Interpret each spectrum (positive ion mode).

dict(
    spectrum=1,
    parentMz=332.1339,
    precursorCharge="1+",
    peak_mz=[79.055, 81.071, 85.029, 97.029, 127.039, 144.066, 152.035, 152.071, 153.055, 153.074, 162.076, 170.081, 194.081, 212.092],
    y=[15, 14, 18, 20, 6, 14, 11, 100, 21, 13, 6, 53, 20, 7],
    annotation=["C6H7+", "", "C4H5O2+", "C5H5O2+", "C6H7O3+", "C6H10NO3+ loss of C8H12O5", "C7H6NO3+ loss of C7H16O5", "C8H10NO2+ loss of C6H12O6", "C8H9O3+ loss of C6H13NO5", "", "C6H12NO4+ loss of C8H10O4", "C8H12NO3+ loss of C6H10O5", "C10H12NO3+ loss of C4H10O5", "C10H14NO4+ loss of C4H8O4"]
)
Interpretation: The ion is C14H22NO8+. It comes off at 0.6 min.

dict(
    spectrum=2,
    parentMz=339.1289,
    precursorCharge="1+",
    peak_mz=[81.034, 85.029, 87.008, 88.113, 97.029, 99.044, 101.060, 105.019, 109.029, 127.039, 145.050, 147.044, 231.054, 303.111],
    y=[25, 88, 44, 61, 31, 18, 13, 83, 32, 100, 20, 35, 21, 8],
    annotation=["C5H5O+", "C4H5O2+", "C3H3O3+", "", "C5H5O2+", "C5H7O2+", "C5H9O2+", "C3H5O4+", "C6H5O2+", "C6H7O3+", "C6H9O4+ loss of C7H14O6", "C9H7O2+ loss of C4H16O8", "", ""]
)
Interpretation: C13H23O10+; most likely C13H22O10 as [M+H]+. No structure assigned. It comes off at 0.6 min.

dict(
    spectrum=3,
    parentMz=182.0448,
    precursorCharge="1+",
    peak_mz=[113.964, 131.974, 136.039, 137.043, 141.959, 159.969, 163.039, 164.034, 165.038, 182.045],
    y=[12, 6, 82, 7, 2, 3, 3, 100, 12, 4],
    annotation=["", "", "C7H6NO2+ loss of CH2O2", "", "", "", "", "C8H6NO3+ loss of H2O", "", "precursor"]
)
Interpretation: Formula C8H7NO4, ion [M+H]+. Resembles DIBOA (O=C1C(O)Oc2ccccc2N1O) but not peak for peak; possibly an isomer. Class: Organoheterocyclic compounds > Benzoxazines. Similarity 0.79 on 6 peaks. It comes off at 0.9 min.

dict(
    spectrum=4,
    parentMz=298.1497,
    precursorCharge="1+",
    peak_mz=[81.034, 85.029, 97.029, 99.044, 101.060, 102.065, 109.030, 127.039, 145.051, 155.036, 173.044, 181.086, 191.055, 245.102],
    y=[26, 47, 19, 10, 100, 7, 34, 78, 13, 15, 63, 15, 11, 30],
    annotation=["C5H5O+", "C4H5O2+", "C5H5O2+", "C5H7O2+ loss of C6H17NO6", "C5H9O2+ loss of C6H15NO6", "", "", "C6H7O3+ loss of C5H17NO5", "", "", "", "C10H13O3+ loss of CH11NO5", "", "C11H17O6+ loss of 2 H2O + NH3"]
)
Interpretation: C11H24NO8+; most likely C11H20O8 as [M+NH4]+. No structure assigned. It comes off at 0.9 min.

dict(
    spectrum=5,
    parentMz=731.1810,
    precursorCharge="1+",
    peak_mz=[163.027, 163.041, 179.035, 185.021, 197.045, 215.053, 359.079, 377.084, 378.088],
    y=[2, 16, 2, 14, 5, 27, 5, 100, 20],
    annotation=["", "", "", "C9H6NaO3+", "C9H9O5+", "C7H12NaO6+", "", "C16H18NaO9+", ""]
)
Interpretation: The ion is C32H36NaO18+. Class: Organooxygen compounds. It comes off at 1.0 min.

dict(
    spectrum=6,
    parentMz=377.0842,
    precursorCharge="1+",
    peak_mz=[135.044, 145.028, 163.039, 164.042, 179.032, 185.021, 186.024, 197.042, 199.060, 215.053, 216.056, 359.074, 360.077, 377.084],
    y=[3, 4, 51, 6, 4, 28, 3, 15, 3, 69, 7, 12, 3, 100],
    annotation=["", "", "C9H7O3+", "", "C7H8NaO4+ loss of C9H10O5", "C9H6NaO3+ loss of C7H12O6", "", "C7H10NaO5+ loss of C9H8O4", "", "C7H12NaO6+ loss of C9H6O3", "", "C16H16NaO8+ loss of H2O", "", "precursor"]
)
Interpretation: [M+Na]+, C16H18O9, C1(OC(=O)C=Cc2ccc(O)c(O)c2)CC(O)(C(=O)O)CC(O)C1O, Chlorogenic Acid [level 2] Alternative with the same formula: Cryptochlorogenic acid (O=C(C=Cc1ccc(O)c(O)c1)OC1C(O)CC(O)(C(=O)O)CC1O). Class: Organic oxygen compounds > Organooxygen compounds. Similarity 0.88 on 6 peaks. It comes off at 1.1 min.

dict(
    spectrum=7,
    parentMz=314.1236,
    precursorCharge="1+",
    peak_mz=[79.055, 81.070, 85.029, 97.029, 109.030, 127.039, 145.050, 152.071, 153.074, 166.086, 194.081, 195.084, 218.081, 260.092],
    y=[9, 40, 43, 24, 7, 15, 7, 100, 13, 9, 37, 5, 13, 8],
    annotation=["C6H7+", "C6H9+", "C4H5O2+", "C5H5O2+", "", "C6H7O3+ loss of C8H13NO4", "C6H9O4+ loss of C8H11NO3", "C8H10NO2+ loss of C6H10O5", "", "C9H12NO2+ loss of C5H8O5", "C10H12NO3+ loss of C4H8O4", "", "C12H12NO3+ loss of C2H8O4", "C14H14NO4+ loss of 3 H2O"]
)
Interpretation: C14H20NO7+; most likely C14H19NO7 as [M+H]+. No structure assigned. It comes off at 0.8 min.
Possible structures for C14H19NO7 [M+H]+ (probability): O=C1C2CC=CCC2C(=O)N1C1OC(CO)C(O)C(O)C1O (in silico) (0.20); other (0.80)

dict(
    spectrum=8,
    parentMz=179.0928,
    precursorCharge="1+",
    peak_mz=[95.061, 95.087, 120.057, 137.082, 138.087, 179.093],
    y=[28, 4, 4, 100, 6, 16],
    annotation=["C5H7N2+ loss of C3H4N2O", "", "", "C6H9N4+ loss of C2H2O", "", "precursor"]
)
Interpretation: The ion is C8H11N4O+. It comes off at 0.3 min.

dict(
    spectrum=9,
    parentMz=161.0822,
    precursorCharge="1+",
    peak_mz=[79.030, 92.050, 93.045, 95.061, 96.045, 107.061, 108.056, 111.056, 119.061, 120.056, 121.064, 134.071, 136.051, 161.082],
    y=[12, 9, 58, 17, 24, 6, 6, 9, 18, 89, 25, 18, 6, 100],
    annotation=["C4H3N2+ loss of C4H6N2", "C6H6N+ loss of C2H3N3", "C5H5N2+ loss of C3H4N2", "C5H7N2+ loss of C3H2N2", "", "C6H7N2+ loss of C2H2N2", "C5H6N3+ loss of C3H3N", "", "C7H7N2+ loss of CH2N2", "C6H6N3+ loss of C2H3N", "C6H7N3+•", "C7H8N3+ loss of HCN", "", "precursor"]
)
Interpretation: The ion is C8H9N4+. It comes off at 0.4 min.

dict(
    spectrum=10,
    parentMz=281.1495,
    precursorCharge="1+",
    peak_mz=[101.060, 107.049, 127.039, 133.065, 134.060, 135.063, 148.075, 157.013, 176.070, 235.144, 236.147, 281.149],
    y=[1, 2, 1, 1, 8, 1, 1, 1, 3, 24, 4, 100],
    annotation=["", "C7H7O+ loss of C7H14N2O3", "", "C9H9O+ loss of C5H12N2O3", "C8H8NO+ loss of C6H13NO3", "", "", "", "C10H10NO2+ loss of C4H11NO2", "C13H19N2O2+ loss of CH2O2", "", "precursor"]
)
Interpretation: Best ion formula, uncertain: C14H21N2O4+. Class: Carboxylic acids and derivatives. It comes off at 0.7 min.
Possible structures for C14H20N2O4 [M+H]+ (probability): CCC(C)C(N=Cc1c(CO)cnc(C)c1O)C(=O)O (0.17); Val-Tyr, CC(C)C(N)C(=O)NC(Cc1ccc(O)cc1)C(=O)O (0.03); other (0.80)

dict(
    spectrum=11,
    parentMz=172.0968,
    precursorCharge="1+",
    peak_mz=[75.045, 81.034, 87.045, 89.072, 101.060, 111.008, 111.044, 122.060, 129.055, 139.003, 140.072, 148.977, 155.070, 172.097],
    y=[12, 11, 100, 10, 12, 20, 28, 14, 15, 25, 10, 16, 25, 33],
    annotation=["C3H7O2+ loss of C5H7NO", "C5H5O+ loss of C3H9NO2", "C4H7O2+ loss of C4H7NO", "", "C5H9O2+ loss of C3H5NO", "", "C6H7O2+ loss of C2H7NO", "C7H8NO+ loss of CH6O2", "C6H9O3+ loss of C2H5N", "", "", "", "C8H11O3+ loss of NH3", "precursor"]
)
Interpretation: Best ion formula, uncertain: C8H14NO3+. It comes off at 0.6 min.

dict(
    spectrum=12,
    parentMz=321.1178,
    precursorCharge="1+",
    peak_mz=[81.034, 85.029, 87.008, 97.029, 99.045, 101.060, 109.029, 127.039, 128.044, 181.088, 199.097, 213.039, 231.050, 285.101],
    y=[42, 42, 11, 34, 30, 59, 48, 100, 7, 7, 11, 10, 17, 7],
    annotation=["C5H5O+", "C4H5O2+", "C3H3O3+", "C5H5O2+", "C5H7O2+", "C5H9O2+", "C6H5O2+", "C6H7O3+ loss of C7H14O6", "", "", "C10H15O4+ loss of C3H6O5", "", "C9H11O7+ loss of C4H10O2", ""]
)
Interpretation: C13H21O9+; most likely C13H20O9 as [M+H]+. No structure assigned. It comes off at 0.9 min.

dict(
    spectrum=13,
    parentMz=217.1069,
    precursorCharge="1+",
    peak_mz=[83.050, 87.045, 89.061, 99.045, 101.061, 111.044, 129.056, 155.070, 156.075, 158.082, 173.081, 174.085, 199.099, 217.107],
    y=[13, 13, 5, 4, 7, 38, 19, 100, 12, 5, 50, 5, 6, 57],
    annotation=["", "", "C4H9O2+ loss of C6H8O3", "", "C5H9O2+ loss of C5H8O3", "C6H7O2+ loss of C4H10O3", "", "C8H11O3+ loss of C2H6O2", "", "", "C8H13O4+ loss of C2H4O", "", "", "precursor"]
)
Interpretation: The ion is C10H17O5+. It comes off at 0.3 min.

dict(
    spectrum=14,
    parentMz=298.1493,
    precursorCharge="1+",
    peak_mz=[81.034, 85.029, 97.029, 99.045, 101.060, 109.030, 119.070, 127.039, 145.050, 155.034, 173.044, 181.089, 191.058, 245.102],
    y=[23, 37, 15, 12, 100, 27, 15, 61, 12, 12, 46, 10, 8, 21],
    annotation=["C5H5O+", "C4H5O2+", "C5H5O2+", "", "C5H9O2+ loss of C6H15NO6", "", "C5H11O3+ loss of C6H13NO5", "C6H7O3+ loss of C5H17NO5", "C6H9O4+ loss of C5H15NO4", "C7H7O4+ loss of C4H17NO4", "", "", "", "C11H17O6+ loss of 2 H2O + NH3"]
)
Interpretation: C11H24NO8+; most likely C11H20O8 as [M+NH4]+. No structure assigned. It comes off at 0.8 min.

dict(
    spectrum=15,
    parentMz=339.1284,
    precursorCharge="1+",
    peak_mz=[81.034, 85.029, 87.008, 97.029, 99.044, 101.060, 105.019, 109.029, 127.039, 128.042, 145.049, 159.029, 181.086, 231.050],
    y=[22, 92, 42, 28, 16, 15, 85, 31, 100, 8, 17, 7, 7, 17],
    annotation=["C5H5O+", "C4H5O2+", "C3H3O3+", "C5H5O2+", "C5H7O2+", "C5H9O2+", "C3H5O4+", "C6H5O2+", "C6H7O3+", "", "C6H9O4+ loss of C7H14O6", "C6H7O5+ loss of C7H16O5", "C10H13O3+ loss of C3H10O7", ""]
)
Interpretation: C13H23O10+; most likely C13H22O10 as [M+H]+. No structure assigned. It comes off at 0.8 min.

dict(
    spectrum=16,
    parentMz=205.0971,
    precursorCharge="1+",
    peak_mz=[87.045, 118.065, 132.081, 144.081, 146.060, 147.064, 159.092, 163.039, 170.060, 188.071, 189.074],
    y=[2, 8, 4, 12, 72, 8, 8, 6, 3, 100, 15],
    annotation=["", "C8H8N+ loss of C3H5NO2", "C9H10N+ loss of C2H3NO2", "C10H10N+ loss of CH3NO2", "C9H8NO+ loss of C2H5NO", "", "C10H11N2+ loss of CH2O2", "", "C11H8NO+ loss of H2O + NH3", "C11H10NO2+ loss of NH3", ""]
)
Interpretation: Putatively Tryptophan (C11H12N2O2, [M+H]+): NC(Cc1c[nH]c2ccccc12)C(=O)O Alternative with the same formula: O=C(O)CNCc1c[nH]c2ccccc12. Compound class: Organoheterocyclic compounds / Indoles and derivatives. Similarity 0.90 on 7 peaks. It comes off at 1.0 min.

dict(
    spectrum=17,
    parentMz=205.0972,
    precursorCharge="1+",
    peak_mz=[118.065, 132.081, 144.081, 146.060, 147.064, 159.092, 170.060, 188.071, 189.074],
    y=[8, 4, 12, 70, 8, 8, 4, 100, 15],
    annotation=["C8H8N+ loss of C3H5NO2", "C9H10N+ loss of C2H3NO2", "C10H10N+ loss of CH3NO2", "C9H8NO+ loss of C2H5NO", "", "C10H11N2+ loss of CH2O2", "C11H8NO+ loss of H2O + NH3", "C11H10NO2+ loss of NH3", ""]
)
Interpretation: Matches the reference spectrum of Tryptophan. Formula C11H12N2O2, ion [M+H]+, structure NC(Cc1c[nH]c2ccccc12)C(=O)O. Could also be O=C(O)CNCc1c[nH]c2ccccc12. (Organoheterocyclic compounds > Indoles and derivatives). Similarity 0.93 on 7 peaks. It comes off at 1.1 min.

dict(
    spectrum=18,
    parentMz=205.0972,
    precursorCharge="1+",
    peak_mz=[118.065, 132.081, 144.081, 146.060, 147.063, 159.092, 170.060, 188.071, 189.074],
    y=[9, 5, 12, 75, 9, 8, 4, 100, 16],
    annotation=["C8H8N+ loss of C3H5NO2", "C9H10N+ loss of C2H3NO2", "C10H10N+ loss of CH3NO2", "C9H8NO+ loss of C2H5NO", "", "C10H11N2+ loss of CH2O2", "C11H8NO+ loss of H2O + NH3", "C11H10NO2+ loss of NH3", ""]
)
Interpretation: Neutral formula C11H12N2O2 ([M+H]+); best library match Tryptophan, SMILES c1[nH]c2ccccc2c1CC(N)C(=O)O. The spectrum does not separate it from O=C(O)CNCc1c[nH]c2ccccc12. Belongs to Organoheterocyclic compounds > Indoles and derivatives. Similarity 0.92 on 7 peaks. It comes off at 0.7 min.

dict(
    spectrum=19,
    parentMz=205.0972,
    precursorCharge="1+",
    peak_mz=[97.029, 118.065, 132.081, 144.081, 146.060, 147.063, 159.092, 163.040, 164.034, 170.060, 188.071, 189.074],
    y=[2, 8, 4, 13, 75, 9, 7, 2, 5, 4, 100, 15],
    annotation=["", "C8H8N+ loss of C3H5NO2", "C9H10N+ loss of C2H3NO2", "C10H10N+ loss of CH3NO2", "C9H8NO+ loss of C2H5NO", "", "C10H11N2+ loss of CH2O2", "", "", "C11H8NO+ loss of H2O + NH3", "C11H10NO2+ loss of NH3", ""]
)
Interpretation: Tryptophan, C11H12N2O2, [M+H]+, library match (level 2). SMILES NC(Cc1c[nH]c2ccccc12)C(=O)O Could also be O=C(O)CNCc1c[nH]c2ccccc12. Class: Indoles and derivatives. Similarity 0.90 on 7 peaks. It comes off at 0.9 min.

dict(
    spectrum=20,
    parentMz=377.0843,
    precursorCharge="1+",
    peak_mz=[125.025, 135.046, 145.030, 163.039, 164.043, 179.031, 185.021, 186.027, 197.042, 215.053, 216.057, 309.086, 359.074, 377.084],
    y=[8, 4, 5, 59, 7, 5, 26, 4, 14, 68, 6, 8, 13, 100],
    annotation=["", "", "", "C9H7O3+", "", "C7H8NaO4+ loss of C9H10O5", "C9H6NaO3+ loss of C7H12O6", "", "C7H10NaO5+ loss of C9H8O4", "C7H12NaO6+ loss of C9H6O3", "", "", "C16H16NaO8+ loss of H2O", "precursor"]
)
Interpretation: C16H18O9, [M+Na]+: Chlorogenic Acid or an isomer (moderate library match). O=C(C=Cc1ccc(O)c(O)c1)OC1CC(O)(C(=O)O)CC(O)C1O The isomer Cryptochlorogenic acid (O=C(C=Cc1ccc(O)c(O)c1)OC1C(O)CC(O)(C(=O)O)CC1O) fits about as well. Belongs to Organooxygen compounds. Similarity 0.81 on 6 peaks. It comes off at 0.9 min.

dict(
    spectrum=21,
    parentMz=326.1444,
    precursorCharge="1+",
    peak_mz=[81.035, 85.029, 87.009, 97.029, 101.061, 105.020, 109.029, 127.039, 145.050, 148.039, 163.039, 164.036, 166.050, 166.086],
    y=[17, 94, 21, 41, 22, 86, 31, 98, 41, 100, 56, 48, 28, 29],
    annotation=["", "C4H5O2+", "", "C5H5O2+", "", "", "C6H5O2+", "C6H7O3+ loss of C6H17NO6", "C6H9O4+ loss of C6H15NO5", "", "C9H7O3+ loss of C3H17NO6", "", "C8H8NO3+ loss of C4H16O6", "C9H12NO2+ loss of C3H12O7"]
)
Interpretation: The ion is C12H24NO9+. It comes off at 1.1 min.

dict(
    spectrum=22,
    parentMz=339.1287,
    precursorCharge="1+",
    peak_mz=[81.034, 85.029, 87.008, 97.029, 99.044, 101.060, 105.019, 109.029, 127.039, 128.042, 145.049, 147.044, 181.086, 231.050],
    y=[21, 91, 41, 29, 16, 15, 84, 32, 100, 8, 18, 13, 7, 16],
    annotation=["C5H5O+", "C4H5O2+", "C3H3O3+", "C5H5O2+", "C5H7O2+", "C5H9O2+", "C3H5O4+", "C6H5O2+", "C6H7O3+", "", "C6H9O4+ loss of C7H14O6", "C9H7O2+ loss of C4H16O8", "C10H13O3+ loss of C3H10O7", ""]
)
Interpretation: C13H23O10+; most likely C13H22O10 as [M+H]+. No structure assigned. It comes off at 0.7 min.

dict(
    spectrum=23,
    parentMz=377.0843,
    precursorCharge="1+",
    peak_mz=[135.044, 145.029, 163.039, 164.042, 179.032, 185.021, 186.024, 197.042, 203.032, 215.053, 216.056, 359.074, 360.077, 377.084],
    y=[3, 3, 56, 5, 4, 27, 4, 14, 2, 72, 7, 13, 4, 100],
    annotation=["", "", "C9H7O3+", "", "", "C9H6NaO3+ loss of C7H12O6", "", "C7H10NaO5+ loss of C9H8O4", "", "C7H12NaO6+ loss of C9H6O3", "", "C16H16NaO8+ loss of H2O", "", "precursor"]
)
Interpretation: Level 2: Chlorogenic Acid | C16H18O9 | [M+Na]+ | C1(OC(=O)C=Cc2ccc(O)c(O)c2)CC(O)(C(=O)O)CC(O)C1O The spectrum does not separate it from Cryptochlorogenic acid (O=C(C=Cc1ccc(O)c(O)c1)OC1C(O)CC(O)(C(=O)O)CC1O). Class: Organic oxygen compounds > Organooxygen compounds. It comes off at 1.0 min.

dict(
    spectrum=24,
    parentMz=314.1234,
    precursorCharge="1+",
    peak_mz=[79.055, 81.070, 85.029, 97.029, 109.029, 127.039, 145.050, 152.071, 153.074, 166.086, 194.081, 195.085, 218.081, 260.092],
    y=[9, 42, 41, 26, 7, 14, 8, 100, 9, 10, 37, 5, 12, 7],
    annotation=["C6H7+", "C6H9+", "C4H5O2+", "C5H5O2+", "C6H5O2+", "C6H7O3+ loss of C8H13NO4", "C6H9O4+ loss of C8H11NO3", "C8H10NO2+ loss of C6H10O5", "", "C9H12NO2+ loss of C5H8O5", "C10H12NO3+ loss of C4H8O4", "", "C12H12NO3+ loss of C2H8O4", "C14H14NO4+ loss of 3 H2O"]
)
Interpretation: C14H20NO7+; most likely C14H19NO7 as [M+H]+. No structure assigned. It comes off at 1.0 min.
Possible structures for C14H19NO7 [M+H]+ (probability): O=C1C2CC=CCC2C(=O)N1C1OC(CO)C(O)C(O)C1O (in silico) (0.20); other (0.80)

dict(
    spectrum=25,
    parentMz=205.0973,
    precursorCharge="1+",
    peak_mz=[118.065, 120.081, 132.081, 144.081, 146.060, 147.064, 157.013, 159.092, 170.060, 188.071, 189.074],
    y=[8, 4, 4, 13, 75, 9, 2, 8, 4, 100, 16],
    annotation=["C8H8N+ loss of C3H5NO2", "", "C9H10N+ loss of C2H3NO2", "C10H10N+ loss of CH3NO2", "C9H8NO+ loss of C2H5NO", "", "", "C10H11N2+ loss of CH2O2", "C11H8NO+ loss of H2O + NH3", "C11H10NO2+ loss of NH3", ""]
)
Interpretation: Level 2: Tryptophan | C11H12N2O2 | [M+H]+ | C(c1c[nH]c2ccccc12)C(N)C(=O)O Alternative with the same formula: O=C(O)CNCc1c[nH]c2ccccc12. Belongs to Indoles and derivatives. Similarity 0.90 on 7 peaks. It comes off at 0.6 min.

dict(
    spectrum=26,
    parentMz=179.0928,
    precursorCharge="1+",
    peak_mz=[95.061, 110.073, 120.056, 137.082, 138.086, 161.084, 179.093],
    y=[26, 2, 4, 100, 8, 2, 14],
    annotation=["C5H7N2+ loss of C3H4N2O", "", "C6H6N3+ loss of C2H5NO", "C6H9N4+ loss of C2H2O", "", "", "precursor"]
)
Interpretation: The ion is C8H11N4O+. It comes off at 0.3 min.

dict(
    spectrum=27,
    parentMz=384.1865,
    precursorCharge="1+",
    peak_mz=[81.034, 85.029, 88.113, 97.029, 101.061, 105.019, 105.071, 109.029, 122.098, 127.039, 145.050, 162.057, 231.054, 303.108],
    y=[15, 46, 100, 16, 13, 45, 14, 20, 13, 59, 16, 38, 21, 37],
    annotation=["C5H5O+", "C4H5O2+", "", "C5H5O2+", "", "C3H5O4+", "", "C6H5O2+", "", "C6H7O3+", "C6H9O4+", "", "", "C13H19O8+ loss of C2H11NO2"]
)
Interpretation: The ion is C15H30NO10+. It comes off at 0.6 min.

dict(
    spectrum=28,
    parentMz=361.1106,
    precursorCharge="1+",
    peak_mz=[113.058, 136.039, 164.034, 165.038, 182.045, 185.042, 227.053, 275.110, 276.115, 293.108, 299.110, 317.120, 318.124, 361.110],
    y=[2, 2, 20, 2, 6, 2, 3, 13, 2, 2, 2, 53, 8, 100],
    annotation=["", "", "", "", "", "", "C8H12NaO6+ loss of C5H10O4", "C10H20NaO7+ loss of C3H2O3", "", "", "C12H20NaO7+ loss of CH2O3", "C12H22NaO8+ loss of CO2", "", "precursor"]
)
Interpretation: C13H22NaO10+; most likely C13H22O10 as [M+Na]+. No structure assigned. It comes off at 0.6 min.

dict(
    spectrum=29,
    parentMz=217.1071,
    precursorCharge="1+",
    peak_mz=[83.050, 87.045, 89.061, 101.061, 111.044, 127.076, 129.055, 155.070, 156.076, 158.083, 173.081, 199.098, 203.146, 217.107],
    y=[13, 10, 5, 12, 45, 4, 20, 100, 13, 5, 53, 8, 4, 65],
    annotation=["", "", "C4H9O2+ loss of C6H8O3", "", "C6H7O2+ loss of C4H10O3", "C7H11O2+ loss of C3H6O3", "C6H9O3+ loss of C4H8O2", "C8H11O3+ loss of C2H6O2", "", "", "C8H13O4+ loss of C2H4O", "C10H15O4+ loss of H2O", "", "precursor"]
)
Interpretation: The ion is C10H17O5+. It comes off at 0.2 min.

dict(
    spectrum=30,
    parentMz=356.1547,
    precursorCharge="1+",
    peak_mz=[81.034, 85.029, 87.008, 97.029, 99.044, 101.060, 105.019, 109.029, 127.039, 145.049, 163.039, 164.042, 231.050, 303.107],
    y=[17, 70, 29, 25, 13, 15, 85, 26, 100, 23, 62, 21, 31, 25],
    annotation=["C5H5O+", "C4H5O2+", "C3H3O3+", "C5H5O2+", "C5H7O2+", "C5H9O2+", "C3H5O4+", "C6H5O2+", "C6H7O3+", "C6H9O4+", "C9H7O3+ loss of C4H19NO7", "", "", "C13H19O8+ loss of 2 H2O + NH3"]
)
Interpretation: C13H26NO10+; most likely C13H22O10 as [M+NH4]+. No structure assigned. It comes off at 0.8 min.

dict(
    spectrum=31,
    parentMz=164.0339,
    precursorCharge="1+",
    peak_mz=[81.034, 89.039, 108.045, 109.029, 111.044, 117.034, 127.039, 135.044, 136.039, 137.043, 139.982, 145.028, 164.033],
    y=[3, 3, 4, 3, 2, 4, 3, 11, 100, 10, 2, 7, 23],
    annotation=["", "", "", "", "", "", "", "", "C7H6NO2+ loss of CO", "", "", "", "precursor"]
)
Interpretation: The ion is C8H6NO3+. It comes off at 0.9 min.
Possible structures for C8H5NO3 [M+H]+ (probability): 6-hydroxy-1,3-benzoxazole-2-carbaldehyde, O=Cc1nc2ccc(O)cc2o1 (0.24); 5-hydroxy-1,3-benzoxazole-2-carbaldehyde, O=Cc1nc2cc(O)ccc2o1 (0.12); other (0.64)

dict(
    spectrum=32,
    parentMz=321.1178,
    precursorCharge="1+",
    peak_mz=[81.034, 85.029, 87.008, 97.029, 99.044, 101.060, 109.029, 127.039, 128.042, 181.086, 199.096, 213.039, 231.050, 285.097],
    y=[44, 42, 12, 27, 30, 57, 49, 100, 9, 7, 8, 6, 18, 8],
    annotation=["C5H5O+", "C4H5O2+", "C3H3O3+", "C5H5O2+", "C5H7O2+", "C5H9O2+", "C6H5O2+", "C6H7O3+ loss of C7H14O6", "", "C10H13O3+ loss of C3H8O6", "C10H15O4+ loss of C3H6O5", "", "C9H11O7+ loss of C4H10O2", "C13H17O7+ loss of 2 H2O"]
)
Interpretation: The ion is C13H21O9+. It comes off at 0.7 min.

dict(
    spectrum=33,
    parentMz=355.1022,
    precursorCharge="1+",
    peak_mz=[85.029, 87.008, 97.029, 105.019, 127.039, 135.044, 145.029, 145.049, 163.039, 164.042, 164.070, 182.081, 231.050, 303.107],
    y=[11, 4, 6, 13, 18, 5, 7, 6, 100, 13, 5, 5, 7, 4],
    annotation=["", "", "", "", "", "C8H7O2+", "C9H5O2+", "", "C9H7O3+ loss of C7H12O6", "", "", "", "", ""]
)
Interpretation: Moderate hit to Chlorogenic Acid, O=C(C=Cc1ccc(O)c(O)c1)OC1CC(O)(C(=O)O)CC(O)C1O; C16H18O9 as [M+H]+. The formula is firmer than the structure. The isomer Cryptochlorogenic acid (O=C(C=Cc1ccc(O)c(O)c1)OC1C(O)CC(O)(C(=O)O)CC1O) fits about as well. Compound class: Organic oxygen compounds / Organooxygen compounds. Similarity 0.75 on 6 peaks. It comes off at 0.8 min.

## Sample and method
Source: Zea mays
MS platform: Q-Exactive
Study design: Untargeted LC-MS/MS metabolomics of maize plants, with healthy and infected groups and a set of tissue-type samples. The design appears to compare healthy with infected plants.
Health: healthy
Method: Q-Exactive LC-MS/MS
Data set: 3D-Maize I
